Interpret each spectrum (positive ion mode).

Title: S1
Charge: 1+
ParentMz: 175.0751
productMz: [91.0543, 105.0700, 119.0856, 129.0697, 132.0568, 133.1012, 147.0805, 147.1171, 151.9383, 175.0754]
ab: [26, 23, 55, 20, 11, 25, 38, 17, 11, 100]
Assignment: Composition C11H11O2+; not identified further. Eluted at 182 s.
Peak assignments: 175.0754 precursor; 147.0805 C10H11O+ (CO lost); 132.0568 C9H8O+•; 129.0697 C10H9+ (CH2O2 lost); 119.0856 C9H11+ (C2O2 lost); 105.0700 C8H9+ (C3H2O2 lost); 91.0543 C7H7+ (C4H4O2 lost)

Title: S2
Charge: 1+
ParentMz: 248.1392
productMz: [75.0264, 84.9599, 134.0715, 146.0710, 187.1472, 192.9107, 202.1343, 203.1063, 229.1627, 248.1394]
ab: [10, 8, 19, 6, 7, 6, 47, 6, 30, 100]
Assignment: Likely formula C13H17N3O2 ([M+H]+, ion C13H18N3O2+). Class: Carboxylic acids and derivatives. Eluted at 183 s.
Chance of each structure for C13H17N3O2 [M+H]+: 2-(1H-benzimidazol-2-ylamino)-3-methylpentanoic acid, CCC(C)C(Nc1nc2ccccc2[nH]1)C(=O)O, p=0.20; 2-(1H-benzimidazol-2-ylamino)-4-methylpentanoic acid, CC(C)CC(Nc1nc2ccccc2[nH]1)C(=O)O, p=0.07; none of these, p=0.73
Peak assignments: 248.1394 precursor; 202.1343 C12H16N3+ (CH2O2 lost); 146.0710 C8H8N3+ (C5H10O2 lost); 134.0715 C7H8N3+ (C6H10O2 lost)

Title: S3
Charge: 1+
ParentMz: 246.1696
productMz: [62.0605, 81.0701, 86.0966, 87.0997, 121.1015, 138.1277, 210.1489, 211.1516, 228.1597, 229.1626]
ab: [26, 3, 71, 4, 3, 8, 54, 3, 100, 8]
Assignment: Composition C12H24NO4+; not identified further. Eluted at 184 s.
Peak assignments: 228.1597 C12H22NO3+ (H2O lost); 210.1489 C12H20NO2+ (2 H2O lost); 138.1277 C9H16N+ (C3H8O4 lost); 86.0966 C5H12N+ (C7H12O4 lost); 62.0605 C2H8NO+ (C10H16O3 lost)

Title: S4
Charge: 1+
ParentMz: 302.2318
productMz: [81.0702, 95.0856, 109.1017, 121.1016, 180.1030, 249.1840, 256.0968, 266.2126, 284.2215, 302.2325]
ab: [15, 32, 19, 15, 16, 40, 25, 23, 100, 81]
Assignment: Best ion formula, uncertain: C16H32NO4+. Eluted at 187 s.
Peak assignments: 302.2325 precursor; 284.2215 C16H30NO3+ (H2O lost); 249.1840 C16H25O2+ (2 H2O + NH3 lost); 121.1016 C9H13+ (C7H19NO4 lost); 109.1017 C8H13+ (C8H19NO4 lost); 95.0856 C7H11+; 81.0702 C6H9+

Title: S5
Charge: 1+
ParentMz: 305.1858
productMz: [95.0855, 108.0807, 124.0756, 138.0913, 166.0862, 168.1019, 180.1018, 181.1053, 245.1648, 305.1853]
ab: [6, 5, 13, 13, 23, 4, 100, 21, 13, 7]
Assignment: Composition C17H25N2O3+; not identified further. Eluted at 195 s.
Peak assignments: 305.1853 precursor; 245.1648 C15H21N2O+ (C2H4O2 lost); 180.1018 C10H14NO2+ (C7H11NO lost); 166.0862 C9H12NO2+ (C8H13NO lost); 138.0913 C8H12NO+ (C9H13NO2 lost); 124.0756 C7H10NO+ (C10H15NO2 lost); 108.0807 C7H10N+ (C10H15NO3 lost); 95.0855 C7H11+

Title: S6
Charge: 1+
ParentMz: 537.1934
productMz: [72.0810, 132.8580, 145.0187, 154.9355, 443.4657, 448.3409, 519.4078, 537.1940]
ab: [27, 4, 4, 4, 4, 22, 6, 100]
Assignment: Not annotated. Eluted at 196 s.

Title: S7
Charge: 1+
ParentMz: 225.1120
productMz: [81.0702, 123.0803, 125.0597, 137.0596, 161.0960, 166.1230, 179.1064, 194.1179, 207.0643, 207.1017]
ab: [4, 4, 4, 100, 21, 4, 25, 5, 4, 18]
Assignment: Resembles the [M+H]+ spectrum of Terrein (CCCC1CC(=O)C(=O)C1=O, m/z 155.0703); the precursor differs by +C4H6O. Ion C12H17O4+, neutral C12H16O4. The formula is firmer than the structure. Eluted at 202 s.
Peak assignments: 207.1017 C12H15O3+ (H2O lost); 179.1064 C11H15O2+ (CH2O2 lost); 161.0960 C11H13O+ (CH2O2 + H2O lost); 137.0596 C8H9O2+ (C4H8O2 lost); 81.0702 C6H9+ (C6H8O4 lost)

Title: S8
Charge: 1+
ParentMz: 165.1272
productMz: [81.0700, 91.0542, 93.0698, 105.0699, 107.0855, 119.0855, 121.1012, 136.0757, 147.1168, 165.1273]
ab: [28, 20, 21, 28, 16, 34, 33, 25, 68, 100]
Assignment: Composition C11H17O+; not identified further. May be an in-source fragment. Eluted at 203 s.
Peak assignments: 165.1273 precursor; 147.1168 C11H15+ (H2O lost); 121.1012 C9H13+ (C2H4O lost); 119.0855 C9H11+ (C2H6O lost); 107.0855 C8H11+ (C3H6O lost); 105.0699 C8H9+ (C3H8O lost); 93.0698 C7H9+ (C4H8O lost); 91.0542 C7H7+ (C4H10O lost); 81.0700 C6H9+ (C5H8O lost)

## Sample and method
Organism: Rattus norvegicus
Acquired on: Q Exactive
Preparation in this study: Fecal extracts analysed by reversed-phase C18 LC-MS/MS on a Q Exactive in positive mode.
Material: feces
Setting: chronic disruption of rhythms
Treatment: prebiotic diet
Title: ONR Primary - Rat - fecal
MassIVE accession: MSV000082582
